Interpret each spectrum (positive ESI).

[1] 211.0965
**Big peaks, >20%** 105.0335 [C7H5O+] / 149.0597 [C9H9O2+ (C2H6O2 lost)]
**Mid-size peaks, 5-20%** 106.0367 / 150.0629
Call: C11H15O4+; most likely C11H14O4 as [M+H]+. No structure assigned. RT 3.2 min.
Chance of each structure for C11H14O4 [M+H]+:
  2-(2-Hydroxyethoxy)ethyl benzoate, O=C(OCCOCCO)c1ccccc1 (54%)
  other (46%)

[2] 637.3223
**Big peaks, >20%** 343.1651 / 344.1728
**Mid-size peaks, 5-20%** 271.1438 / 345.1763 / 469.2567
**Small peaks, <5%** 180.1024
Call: Unknown. RT 3.2 min.

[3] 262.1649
**Big peaks, >20%** 111.0441 [C6H7O2+] / 163.1116 [C11H15O+ (CH9NO4 lost)] / 181.1223 [C11H17O2+ (CH7NO3 lost)] / 191.1068 [C12H15O2+ (H9NO3 lost)] / 209.1173 [C12H17O3+ (2 H2O + NH3 lost)] / 227.1276 [C12H19O4+ (H2O + NH3 lost)]
**Mid-size peaks, 5-20%** 67.0545 [C5H7+] / 109.1012 [C8H13+] / 135.1169 [C10H15+] / 145.1012 [C11H13+] / 153.1273 [C10H17O+] / 173.0962 [C12H13O+ (H11NO4 lost)] / 182.1257 / 192.1100 / 210.1206 / 228.1309
**Small peaks, <5%** 111.0805 [C7H11O+] / 164.1151
Call: C12H24NO5+; most likely C12H20O5 as [M+NH4]+. No structure assigned. RT 3.2 min.
Chance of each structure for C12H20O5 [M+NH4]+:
  4-Oxododecanedioic acid, O=C(O)CCCCCCCC(=O)CCC(=O)O (30%)
  6-Oxododecanedioic acid, O=C(O)CCCCCC(=O)CCCCC(=O)O (4%)
  other (66%)

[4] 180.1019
**Big peaks, >20%** 99.0441 [C5H7O2+ (C5H7N lost)] / 111.9684 / 134.0966 [C9H12N+ (CH2O2 lost)] / 162.0913 [C10H12NO+ (H2O lost)] / 180.1020 [precursor]
**Mid-size peaks, 5-20%** 83.0492 [C5H7O+ (C5H7NO lost)] / 93.0698 [C7H9+ (C3H5NO2 lost)] / 111.0806 [C7H11O+ (C3H3NO lost)] / 112.9668 / 120.0809 [C8H10N+ (C2H4O2 lost)] / 121.0888 / 121.1012 [C9H13+ (CHNO2 lost)] / 123.0806 [C8H11O+ (C2H3NO lost)] / 129.9791 / 135.1170 / 139.9635
**Small peaks, <5%** 105.0336 [C7H5O+ (C3H9NO lost)] / 107.0855 [C8H11+ (C2H3NO2 lost)] / 135.1000 / 138.0916 [C8H12NO+ (C2H2O lost)] / 157.9738 / 163.0945
Call: C10H14NO2+; most likely C10H13NO2 as [M+H]+. No structure assigned. RT 3.3 min.

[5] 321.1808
**Big peaks, >20%** 108.0808 [C7H10N+] / 126.0915 [C7H12NO+] / 150.0914 [C9H12NO+] / 168.1019 [C9H14NO2+] / 178.0863 [C10H12NO2+] / 196.0972 [C10H14NO3+] / 275.1752 [C16H23N2O2+ (CH2O2 lost)] / 303.1701 [C17H23N2O3+ (H2O lost)]
**Mid-size peaks, 5-20%** 55.0547 [C4H7+] / 83.0856 [C6H11+] / 136.0760 [C8H10NO+] / 151.0947 / 169.1052 / 179.0897 / 233.1648 [C14H21N2O+ (C3H4O3 lost)] / 276.1785 / 293.1858 [C16H25N2O3+ (CO lost)] / 304.1735 / 321.1812 [precursor]
**Small peaks, <5%** 109.0842
Call: Composition C17H25N2O4+; not identified further. RT 3.3 min.

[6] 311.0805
**Big peaks, >20%** 108.0444 [C6H6NO+] / 156.0114 [C6H6NO2S+] / 156.0767 [C6H10N3O2+] / 311.0806 [precursor]
**Mid-size peaks, 5-20%** 92.0494 [C6H6N+] / 157.0799 / 218.0229 [C6H8N3O4S+ (C6H7N lost)] / 245.1031 [C12H13N4O2+ (H2O2S lost)]
**Small peaks, <5%** 154.0611 [C6H8N3O2+] / 155.0689 / 157.0148 / 173.0584
Call: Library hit: Sulfadimethoxine; C12H14N4O4S; [M+H]+; COc1cc(NS(=O)(=O)c2ccc(N)cc2)nc(OC)n1. The spectrum does not separate it from Sulfadoxine (COc1ncnc(NS(=O)(=O)c2ccc(N)cc2)c1OC). RT 3.4 min.

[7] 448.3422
**Big peaks, >20%** 128.0707 [C6H10NO2+] / 430.3313 [C27H44NO3+ (H2O lost)] / 431.3345
**Mid-size peaks, 5-20%** 107.0854 [C8H11+] / 125.0963 [C8H13O+] / 127.1119 [C8H15O+]
**Small peaks, <5%** 109.1012 [C8H13+]
Call: Composition C27H46NO4+; not identified further. RT 3.4 min.

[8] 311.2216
**Big peaks, >20%** 71.0494 [C4H7O+] / 93.0699 [C7H9+] / 99.0804 [C6H11O+] / 105.0699 [C8H9+] / 107.0855 [C8H11+] / 109.1013 [C8H13+] / 123.0805 [C8H11O+] / 125.0962 [C8H13O+] / 127.1119 [C8H15O+] / 133.1013 [C10H13+] / 147.1170 [C11H15+] / 155.1067 [C9H15O2+] / 156.0114 / 156.0768 / 165.1274 [C11H17O+] / 175.1482 [C13H19+] / 189.1273 / 193.1591 [C13H21O+] / 211.1693 [C13H23O2+] / 253.0858 / 275.2003 [C18H27O2+ (2 H2O lost)] / 293.2115 [C18H29O3+ (H2O lost)]
Call: Composition C18H31O4+; not identified further. RT 3.5 min.

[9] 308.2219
**Big peaks, >20%** 290.2113 [C18H28NO2+ (H2O lost)] / 308.2219 [precursor]
**Mid-size peaks, 5-20%** 263.0814
**Small peaks, <5%** 79.0541 [C6H7+] / 81.0700 [C6H9+] / 93.0698 [C7H9+] / 97.0648 [C6H9O+] / 101.0598 [C5H9O2+] / 111.0804 [C7H11O+] / 119.0855 [C9H11+] / 121.1010 [C9H13+] / 125.0960 [C8H13O+] / 179.1308 / 262.2159 [C17H28NO+ (CH2O2 lost)] / 281.0920 / 291.2153
Call: Composition C18H30NO3+; not identified further. RT 3.5 min.

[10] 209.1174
**Big peaks, >20%** 93.0698 [C7H9+] / 95.0855 [C7H11+] / 105.0335 [C7H5O+] / 107.0855 [C8H11+] / 135.1170 [C10H15+ (C2H2O3 lost)] / 145.1013 [C11H13+ (CH2O2 + H2O lost)] / 149.0598 [C9H9O2+ (C3H8O lost)] / 163.1116 [C11H15O+ (CH2O2 lost)]
**Mid-size peaks, 5-20%** 67.0546 [C5H7+] / 71.0494 [C4H7O+] / 79.0544 [C6H7+] / 81.0700 [C6H9+] / 83.0856 [C6H11+] / 95.0491 [C6H7O+] / 99.0440 [C5H7O2+] / 105.0700 [C8H9+] / 117.0700 [C9H9+ (C3H8O3 lost)] / 119.0857 [C9H11+ (C3H6O3 lost)] / 121.0650 [C8H9O+ (C4H8O2 lost)] / 121.1012 [C9H13+ (C3H4O3 lost)] / 133.1012 [C10H13+ (C2H4O3 lost)] / 151.1117 [C10H15O+ (C2H2O2 lost)]
Call: C12H17O3+; most likely C12H16O3 as [M+H]+. No structure assigned. RT 3.5 min.

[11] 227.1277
**Big peaks, >20%** 93.0699 [C7H9+] / 95.0855 [C7H11+] / 107.0856 [C8H11+] / 135.1170 [C10H15+ (C2H4O4 lost)] / 145.1013 [C11H13+ (CH6O4 lost)] / 163.1116 [C11H15O+ (CH2O2 + H2O lost)] / 227.1277 [precursor]
**Mid-size peaks, 5-20%** 67.0545 [C5H7+] / 79.0543 [C6H7+] / 81.0700 [C6H9+] / 83.0856 [C6H11+] / 90.9766 / 107.0491 [C7H7O+] / 117.0699 [C9H9+] / 119.0856 [C9H11+] / 121.0649 [C8H9O+] / 121.1013 [C9H13+] / 136.1204 / 149.0598 [C9H9O2+ (C3H10O2 lost)] / 164.1150 / 181.1224 [C11H17O2+ (CH2O2 lost)] / 209.1173 [C12H17O3+ (H2O lost)]
Call: Composition C12H19O4+; not identified further. RT 3.5 min.

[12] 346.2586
**Big peaks, >20%** 107.0856 [C8H11+] / 109.1012 [C8H13+] / 123.0805 [C8H11O+] / 125.0962 [C8H13O+] / 127.1120 [C8H15O+] / 151.1116 [C10H15O+] / 155.1066 [C9H15O2+] / 175.1481 [C13H19+] / 189.1278 [C13H17O+] / 193.1591 / 211.1694 [C13H23O2+] / 275.2005 [C18H27O2+ (H9NO3 lost)] / 293.2108 [C18H29O3+ (2 H2O + NH3 lost)] / 311.2216 [C18H31O4+ (H2O + NH3 lost)] / 312.2251
**Mid-size peaks, 5-20%** 99.0442 [C5H7O2+] / 99.0806 [C6H11O+] / 105.0701 [C8H9+] / 119.0859 [C9H11+] / 133.1015 [C10H13+] / 169.1227 [C10H17O2+] / 246.1280
Call: C18H36NO5+; most likely C18H32O5 as [M+NH4]+. No structure assigned. RT 3.6 min.

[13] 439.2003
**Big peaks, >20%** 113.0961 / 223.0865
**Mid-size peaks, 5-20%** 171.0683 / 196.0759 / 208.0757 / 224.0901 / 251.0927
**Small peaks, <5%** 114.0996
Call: No annotation. RT 3.6 min.

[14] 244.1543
**Big peaks, >20%** 135.1169 [C10H15+] / 163.1117 [C11H15O+ (CH7NO3 lost)] / 227.1277 [C12H19O4+ (NH3 lost)]
**Mid-size peaks, 5-20%** 67.0545 [C5H7+] / 81.0700 [C6H9+] / 83.0856 [C6H11+] / 86.0964 / 93.0699 [C7H9+] / 95.0854 [C7H11+] / 99.0441 [C5H7O2+] / 107.0856 [C8H11+] / 109.0648 [C7H9O+] / 121.1011 [C9H13+] / 133.1015 [C10H13+] / 145.1013 [C11H13+ (CH9NO4 lost)] / 164.1151 / 169.0858 [C9H13O3+ (C3H9NO lost)] / 181.1226 [C11H17O2+ (CH5NO2 lost)] / 209.1171 [C12H17O3+ (H2O + NH3 lost)] / 228.1313
**Small peaks, <5%** 123.0805 [C8H11O+] / 191.1068 [C12H15O2+ (2 H2O + NH3 lost)]
Call: Composition C12H22NO4+; not identified further. RT 3.6 min.

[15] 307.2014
**Big peaks, >20%** 122.0965 [C8H12N+] / 182.1178 [C10H16NO2+]
**Mid-size peaks, 5-20%** 126.0915 [C7H12NO+] / 164.1070 [C10H14NO+] / 183.1211 / 247.1803 [C15H23N2O+ (C2H4O2 lost)] / 307.2014 [precursor]
**Small peaks, <5%** 83.0856 [C6H11+]
Call: Best ion formula, uncertain: C17H27N2O3+. RT 3.6 min.

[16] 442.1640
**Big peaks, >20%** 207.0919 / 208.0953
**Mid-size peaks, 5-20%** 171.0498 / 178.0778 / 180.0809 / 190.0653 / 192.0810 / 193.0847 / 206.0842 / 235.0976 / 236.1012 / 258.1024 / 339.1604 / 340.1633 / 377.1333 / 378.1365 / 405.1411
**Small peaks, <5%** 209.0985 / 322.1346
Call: No confident match or formula. RT 3.7 min.

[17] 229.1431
**Big peaks, >20%** 81.0699 [C6H9+] / 121.1012 [C9H13+] / 123.1170 [C9H15+] / 147.1169 [C11H15+ (CH6O4 lost)] / 165.1274 [C11H17O+ (CH2O2 + H2O lost)] / 175.1119 [C12H15O+ (3 H2O lost)] / 195.1381 / 229.1434 [precursor]
**Mid-size peaks, 5-20%** 91.0541 [C7H7+] / 97.0649 [C6H9O+] / 105.0699 [C8H9+] / 107.0856 [C8H11+] / 109.0649 [C7H9O+] / 109.1012 [C8H13+] / 119.0859 [C9H11+] / 133.1016 [C10H13+ (C2H8O4 lost)] / 137.0964 / 148.1204 / 157.1011 [C12H13+ (H8O4 lost)] / 177.1276 / 193.1226 [C12H17O2+ (2 H2O lost)] / 211.1327
Call: [M+H]+ of C12H20O4. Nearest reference: FA 12:2;O2; the fit is partial. RT 3.7 min.

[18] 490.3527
**Big peaks, >20%** 70.0654 [C4H8N+] / 161.1326 [C12H17+] / 255.2105 [C19H27+] / 273.2210 [C19H29O+] / 383.2939 [C26H39O2+] / 412.3206 [C27H42NO2+ (C2H6O3 lost)] / 430.3317 [C27H44NO3+ (C2H4O2 lost)] / 431.3342 / 490.3519 [precursor]
**Mid-size peaks, 5-20%** 81.0701 [C6H9+] / 100.0756 [C5H10NO+] / 119.0856 [C9H11+] / 121.0649 [C8H9O+] / 123.0808 [C8H11O+] / 147.1170 [C11H15+] / 161.0962 [C11H13O+] / 165.0901 / 178.1228 [C11H16NO+] / 180.1022 [C10H14NO2+] / 311.1497 / 344.1477 / 384.2972
Call: Composition C29H48NO5+; not identified further. Class: Steroids and steroid derivatives. RT 3.7 min.

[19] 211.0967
**Big peaks, >20%** 105.0335 [C7H5O+] / 149.0598 [C9H9O2+ (C2H6O2 lost)]
**Mid-size peaks, 5-20%** 93.0699 [C7H9+] / 99.0440 [C5H7O2+] / 106.0368 / 107.0855 [C8H11+] / 119.0855 [C9H11+ (C2H4O4 lost)] / 133.1014 [C10H13+ (CH2O4 lost)] / 135.1170 / 150.0629 / 175.1484
**Small peaks, <5%** 81.0700 [C6H9+] / 85.0648 [C5H9O+] / 95.0855 [C7H11+] / 125.0963 [C8H13O+ (C3H2O3 lost)] / 147.1169 / 165.1274
Call: C11H15O4+; most likely C11H14O4 as [M+H]+. No structure assigned. Class: Benzene and substituted derivatives. RT 3.8 min.
Chance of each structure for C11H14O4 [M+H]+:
  2-(2-Hydroxyethoxy)ethyl benzoate, O=C(OCCOCCO)c1ccccc1 (37%)
  other (63%)

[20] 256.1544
**Big peaks, >20%** 105.0335 [C7H5O+] / 163.0752 [C10H11O2+ (C3H11NO2 lost)]
**Mid-size peaks, 5-20%** 164.0787 / 167.0855 [C13H11+ (H11NO4 lost)]
**Small peaks, <5%** 59.0495 [C3H7O+]
Call: Composition C13H22NO4+; not identified further. Class: Benzene and substituted derivatives. RT 3.8 min.
